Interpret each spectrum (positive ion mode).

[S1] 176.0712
41.039	23% C3H5+
42.034	41% C2H4N+
43.018	22% C2H3O+
44.050	76% C2H6N+
55.054	100% C4H7+
56.050	62% C3H6N+
57.034	53% C3H5O+
58.065	36%
67.054	28% C5H7+
70.065	62%
79.055	31% C6H7+
80.050	24% C5H6N+
82.065	36%
91.054	37% C7H7+
92.058	23%
103.055	43% C8H7+
105.045	24%
105.070	26% C8H9+
118.066	39% C8H8N+
130.066	72% C9H8N+
153.927	23%
153.935	23%
Result: Composition C10H10NO2+; not identified further. Energy setting: 90.

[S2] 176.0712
42.034	25% C2H4N+
43.018	23% C2H3O+
44.050	88% C2H6N+
55.018	18% C3H3O+
55.054	65% C4H7+
56.050	100% C3H6N+
57.034	42% C3H5O+
58.065	30%
59.049	16%
67.054	24% C5H7+
67.066	17%
68.050	20% C4H6N+
70.065	31%
80.050	17% C5H6N+
91.055	47% C7H7+
103.054	30% C8H7+
118.066	21% C8H8N+
120.081	23% C8H10N+
130.066	49% C9H8N+
132.081	25% C9H10N+
147.068	20% C9H9NO+•
154.020	19%
Result: Composition C10H10NO2+; not identified further. Energy setting: 90.

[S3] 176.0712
42.034	44% C2H4N+
43.018	26% C2H3O+
44.050	99% C2H6N+
45.034	17% C2H5O+
53.039	18% C4H5+
55.018	21% C3H3O+
55.054	82% C4H7+
56.050	100% C3H6N+
57.034	83% C3H5O+
70.065	51%
79.054	22% C6H7+
80.050	18% C5H6N+
84.045	17% C4H6NO+
91.055	42% C7H7+
92.058	18%
94.065	41% C6H8N+
95.050	21% C6H7O+
98.060	23%
106.065	18% C7H8N+
118.066	20% C8H8N+
130.066	68% C9H8N+
146.061	18% C9H8NO+
Result: Composition C10H10NO2+; not identified further. Energy setting: 90.

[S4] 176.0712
42.034	28% C2H4N+
43.018	30% C2H3O+
44.050	98% C2H6N+
55.054	100% C4H7+
56.050	85% C3H6N+
57.034	72% C3H5O+
65.039	27% C5H5+
68.050	27% C4H6N+
70.065	68%
79.054	48% C6H7+
80.050	25% C5H6N+
91.055	54% C7H7+
93.057	24% C6H7N+•
95.050	34% C6H7O+
98.061	21%
103.055	40% C8H7+
106.066	23% C7H8N+
118.066	24% C8H8N+
120.081	22% C8H10N+
130.066	73% C9H8N+
132.081	38% C9H10N+
133.053	38% C8H7NO+•
Result: Likely formula C10H9NO2 ([M+H]+, ion C10H10NO2+). Energy setting: 90.

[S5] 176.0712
42.034	49% C2H4N+
43.018	36% C2H3O+
44.050	96% C2H6N+
55.018	30% C3H3O+
55.054	94% C4H7+
56.050	100% C3H6N+
57.034	65% C3H5O+
58.065	31%
59.049	29%
65.039	30% C5H5+
67.054	30% C5H7+
70.065	60%
77.039	32% C6H5+
79.054	40% C6H7+
91.055	37% C7H7+
95.050	67% C6H7O+
103.055	38% C8H7+
105.045	45%
106.065	40% C7H8N+
130.066	48% C9H8N+
132.081	33% C9H10N+
153.943	31%
Result: Composition C10H10NO2+; not identified further. Energy setting: 90.

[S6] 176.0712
42.034	61% C2H4N+
43.018	43% C2H3O+
44.050	89% C2H6N+
55.054	100% C4H7+
56.050	96% C3H6N+
57.034	97% C3H5O+
65.039	46% C5H5+
67.054	30% C5H7+
68.050	26% C4H6N+
70.065	53%
77.039	50% C6H5+
79.054	52% C6H7+
91.054	72% C7H7+
92.058	33%
95.049	76% C6H7O+
103.055	28% C8H7+
105.045	41%
106.065	73% C7H8N+
118.065	35% C8H8N+
130.066	68% C9H8N+
153.906	29%
153.978	27%
Result: Composition C10H10NO2+; not identified further. Energy setting: 90.

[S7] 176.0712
42.034	41% C2H4N+
43.018	28% C2H3O+
44.050	96% C2H6N+
53.039	31% C4H5+
55.018	37% C3H3O+
55.054	100% C4H7+
56.050	80% C3H6N+
57.034	69% C3H5O+
70.065	62%
77.039	44% C6H5+
79.054	65% C6H7+
80.050	44% C5H6N+
84.045	26% C4H6NO+
84.081	33%
91.054	64% C7H7+
95.049	87% C6H7O+
103.054	35% C8H7+
105.045	68%
106.065	61% C7H8N+
118.066	52% C8H8N+
130.066	39% C9H8N+
132.081	33% C9H10N+
Result: Composition C10H10NO2+; not identified further. Energy setting: 90.

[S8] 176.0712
42.034	29% C2H4N+
43.018	31% C2H3O+
44.050	100% C2H6N+
55.054	82% C4H7+
56.050	73% C3H6N+
57.034	70% C3H5O+
65.039	30% C5H5+
67.054	37% C5H7+
68.050	24% C4H6N+
70.065	41%
77.039	33% C6H5+
79.055	59% C6H7+
91.054	49% C7H7+
93.070	21% C7H9+
95.050	34% C6H7O+
103.055	50% C8H7+
105.045	53%
106.066	48% C7H8N+
118.066	33% C8H8N+
130.066	49% C9H8N+
134.060	27% C8H8NO+
153.997	21%
Result: Composition C10H10NO2+; not identified further. Energy setting: 90.

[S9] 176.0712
44.050	92% C2H6N+
55.054	100% C4H7+
56.050	95% C3H6N+
57.034	65% C3H5O+
58.065	38%
67.054	25% C5H7+
68.050	49% C4H6N+
70.065	73%
77.039	50% C6H5+
79.055	39% C6H7+
80.050	26% C5H6N+
91.055	56% C7H7+
94.065	34% C6H8N+
95.049	46% C6H7O+
103.055	39% C8H7+
105.045	47%
112.039	25% C5H6NO2+
117.057	23% C8H7N+•
118.065	44% C8H8N+
130.065	42% C9H8N+
132.081	44% C9H10N+
134.060	27% C8H8NO+
Result: Composition C10H10NO2+; not identified further. Energy setting: 90.

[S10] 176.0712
42.034	37% C2H4N+
43.018	23% C2H3O+
44.050	66% C2H6N+
55.054	75% C4H7+
56.050	73% C3H6N+
57.034	100% C3H5O+
58.065	40%
67.054	34% C5H7+
68.050	26% C4H6N+
70.065	44%
77.039	29% C6H5+
79.055	29% C6H7+
91.054	44% C7H7+
93.070	21% C7H9+
94.065	23% C6H8N+
95.050	28% C6H7O+
103.054	34% C8H7+
105.045	21%
118.065	25% C8H8N+
130.065	53% C9H8N+
133.053	27% C8H7NO+•
153.937	20%
Result: Composition C10H10NO2+; not identified further. Energy setting: 90.

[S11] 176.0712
41.039	29% C3H5+
42.034	44% C2H4N+
43.018	43% C2H3O+
44.050	69% C2H6N+
53.039	27% C4H5+
55.054	100% C4H7+
56.050	83% C3H6N+
57.034	71% C3H5O+
59.049	28%
67.054	45% C5H7+
68.050	33% C4H6N+
70.065	49%
77.039	27% C6H5+
79.055	26% C6H7+
91.054	38% C7H7+
94.065	35% C6H8N+
95.049	36% C6H7O+
106.065	25% C7H8N+
118.066	29% C8H8N+
130.066	56% C9H8N+
133.053	25% C8H7NO+•
153.972	25%
Result: Composition C10H10NO2+; not identified further. Energy setting: 90.

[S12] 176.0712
42.034	33% C2H4N+
43.018	40% C2H3O+
44.050	92% C2H6N+
45.034	28% C2H5O+
55.018	29% C3H3O+
55.054	100% C4H7+
56.050	93% C3H6N+
57.034	88% C3H5O+
58.065	25%
59.049	26%
67.054	45% C5H7+
70.065	76%
80.050	26% C5H6N+
81.034	25% C5H5O+
86.060	24%
91.055	52% C7H7+
103.055	40% C8H7+
112.040	33% C5H6NO2+
132.081	28% C9H10N+
148.076	25% C9H10NO+
160.040	56% C9H6NO2+
161.048	30% C9H7NO2+•
Result: Composition C10H10NO2+; not identified further. Energy setting: 90.

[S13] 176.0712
42.034	19% C2H4N+
43.018	29% C2H3O+
44.050	98% C2H6N+
55.054	71% C4H7+
56.050	62% C3H6N+
57.034	42% C3H5O+
58.065	22%
65.039	17% C5H5+
70.065	38%
79.055	16% C6H7+
84.081	28%
91.055	33% C7H7+
95.049	26% C6H7O+
103.055	32% C8H7+
106.066	21% C7H8N+
117.057	21% C8H7N+•
118.065	36% C8H8N+
130.066	17% C9H8N+
132.081	22% C9H10N+
133.052	39% C8H7NO+•
160.040	100% C9H6NO2+
161.048	37% C9H7NO2+•
Result: Composition C10H10NO2+; not identified further. Energy setting: 90.

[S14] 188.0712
56.050	9% C3H6N+
62.067	8%
72.081	17%
82.065	9%
84.045	13% C4H6NO+
84.081	9%
86.097	19%
100.076	10%
110.060	9%
118.065	73% C8H8N+
128.071	9%
132.081	8% C9H10N+
142.123	22%
143.074	17% C10H9N+•
144.081	34% C10H10N+
146.060	100% C9H8NO+
154.035	8%
160.076	15% C10H10NO+
160.097	21%
170.061	10% C11H8NO+
170.081	9%
188.071	24% precursor
Result: Composition C11H10NO2+; not identified further. Energy setting: 50.

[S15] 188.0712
42.960	10%
43.018	9% C2H3O+
65.998	9% C3NO+
72.081	12%
81.034	9% C5H5O+
82.065	16%
84.045	12% C4H6NO+
84.081	12%
86.097	16%
100.076	18%
110.060	14%
118.065	62% C8H8N+
132.081	15% C9H10N+
142.087	19%
142.123	26%
143.074	16% C10H9N+•
144.081	21% C10H10N+
146.060	100% C9H8NO+
160.076	12% C10H10NO+
170.061	11% C11H8NO+
170.082	9%
188.071	24% precursor
Result: Composition C11H10NO2+; not identified further. Energy setting: 50.

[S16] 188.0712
68.050	11% C4H6N+
72.081	17%
82.065	21%
84.045	17% C4H6NO+
84.081	10%
86.097	12%
87.100	13%
98.060	8%
98.097	11%
100.076	12%
118.066	51% C8H8N+
142.087	14%
142.123	9%
143.074	16% C10H9N+•
144.081	35% C10H10N+
146.060	100% C9H8NO+
153.952	9%
160.076	12% C10H10NO+
160.097	15%
170.061	9% C11H8NO+
170.082	11%
188.071	33% precursor
Result: Composition C11H10NO2+; not identified further. Energy setting: 50.

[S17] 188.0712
55.054	9%
70.065	14%
71.099	9%
72.081	10%
82.065	10%
84.045	15% C4H6NO+
84.081	9%
86.097	13%
87.100	9%
100.076	15%
110.061	9%
118.065	63% C8H8N+
128.071	9%
142.066	9% C10H8N+
142.087	13%
142.123	18%
144.082	30% C10H10N+
146.061	100% C9H8NO+
154.049	10%
160.097	11%
170.061	13% C11H8NO+
188.071	39% precursor
Result: Composition C11H10NO2+; not identified further. Energy setting: 50.

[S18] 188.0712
56.050	13% C3H6N+
70.065	17%
72.081	16%
84.045	14% C4H6NO+
84.081	9%
86.060	11%
86.097	16%
87.100	9%
98.060	11%
100.076	18%
110.060	12%
118.065	61% C8H8N+
142.086	14%
142.123	27%
143.074	15% C10H9N+•
144.081	34% C10H10N+
146.061	100% C9H8NO+
154.022	9%
160.076	21% C10H10NO+
170.060	21% C11H8NO+
170.082	12%
188.071	27% precursor
Result: Composition C11H10NO2+; not identified further. Energy setting: 50.

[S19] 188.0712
56.050	18% C3H6N+
72.081	21%
82.065	10%
84.045	21% C4H6NO+
86.060	10%
86.097	23%
87.100	10%
100.076	24%
110.060	10%
112.113	11%
118.065	72% C8H8N+
128.071	11%
132.081	14% C9H10N+
142.068	13%
142.086	17%
142.123	19%
144.081	30% C10H10N+
146.060	100% C9H8NO+
160.098	10%
170.060	11% C11H8NO+
170.082	14%
188.071	28% precursor
Result: Composition C11H10NO2+; not identified further. Energy setting: 50.

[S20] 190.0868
55.054	87% C4H7+
58.065	100% C3H8N+
69.914	46%
70.065	67% C4H8N+
72.081	81%
106.065	52% C7H8N+
147.068	91% C9H9NO+•
153.948	53%
162.055	60% C9H8NO2+
190.088	60% precursor
Result: Likely formula C11H11NO2 ([M+H]+, ion C11H12NO2+). Energy setting: 60.

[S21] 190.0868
43.018	42% C2H3O+
54.999	37%
56.050	59% C3H6N+
65.973	38%
72.059	36%
81.034	42% C5H5O+
84.081	52%
86.060	100% C4H8NO+
130.066	51% C9H8N+
144.103	47%
150.091	46%
162.056	56% C9H8NO2+
172.077	42% C11H10NO+
190.087	82% precursor
Result: Likely formula C11H11NO2 ([M+H]+, ion C11H12NO2+). Energy setting: 60.

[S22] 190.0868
44.050	43% C2H6N+
55.055	69% C4H7+
56.050	67% C3H6N+
58.065	65% C3H8N+
72.081	46%
79.055	41% C6H7+
82.065	57% C5H8N+
84.081	41%
86.060	100% C4H8NO+
91.054	53% C7H7+
105.070	48% C8H9+
147.069	72% C9H9NO+•
153.908	43%
153.916	39%
162.092	70% C10H12NO+
190.087	80% precursor
Result: Best ion formula, uncertain: C11H12NO2+. Energy setting: 60.

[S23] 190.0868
47.033	33%
55.054	85% C4H7+
58.065	53% C3H8N+
72.081	41%
83.998	30%
84.081	48%
86.060	39% C4H8NO+
91.055	52% C7H7+
98.097	51%
101.971	39%
118.065	40% C8H8N+
144.081	80% C10H10N+
146.060	48% C9H8NO+
146.097	39% C10H12N+
172.158	35%
190.087	100% precursor
Result: Composition C11H12NO2+; not identified further. Class: Indoles and derivatives. Energy setting: 60.
Structure candidates for C11H13NO3 [M+H-H2O]+, most likely first: thurfyl nicotinate, O=C(OCC1CCCO1)c1cccnc1: 0.13 | other: 0.87

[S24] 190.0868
44.050	72% C2H6N+
55.054	100% C4H7+
56.050	70% C3H6N+
58.065	99% C3H8N+
72.081	84%
85.065	40% C5H9O+
86.060	88% C4H8NO+
117.071	42% C9H9+
141.987	46%
144.081	92% C10H10N+
145.065	60% C10H9O+
153.893	48%
153.922	54%
162.092	59% C10H12NO+
172.098	47%
176.979	45%
190.087	87% precursor
Result: Composition C11H12NO2+; not identified further. Energy setting: 60.
Structure candidates for C11H11NO2 [M+H]+, most likely first: Indole-3-propionic acid, O=C(O)CCc1c[nH]c2ccccc12: 0.13 | 4,4-dimethylisoquinoline-1,3-dione, CC1(C)C(=O)NC(=O)c2ccccc21: 0.04 | other: 0.83

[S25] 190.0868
55.054	73% C4H7+
58.065	72% C3H8N+
62.080	43%
67.055	66% C5H7+
72.081	54%
86.060	87% C4H8NO+
112.076	47%
130.065	86% C9H8N+
147.068	82% C9H9NO+•
148.076	43% C9H10NO+
153.978	55%
153.985	49%
161.976	41%
162.055	55% C9H8NO2+
162.092	100% C10H12NO+
190.087	93% precursor
Result: Composition C11H12NO2+; not identified further. Energy setting: 60.

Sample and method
MS platform: Thermo Orbitrap Exploris 480
Preparation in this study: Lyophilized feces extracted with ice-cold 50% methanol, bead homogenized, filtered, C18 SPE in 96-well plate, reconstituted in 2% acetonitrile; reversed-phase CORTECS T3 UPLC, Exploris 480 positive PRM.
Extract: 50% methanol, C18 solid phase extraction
Material: feces
Clinical group: ME/CFS patient
Run details: condition: MECFS; sample source: Fecal sample
Project: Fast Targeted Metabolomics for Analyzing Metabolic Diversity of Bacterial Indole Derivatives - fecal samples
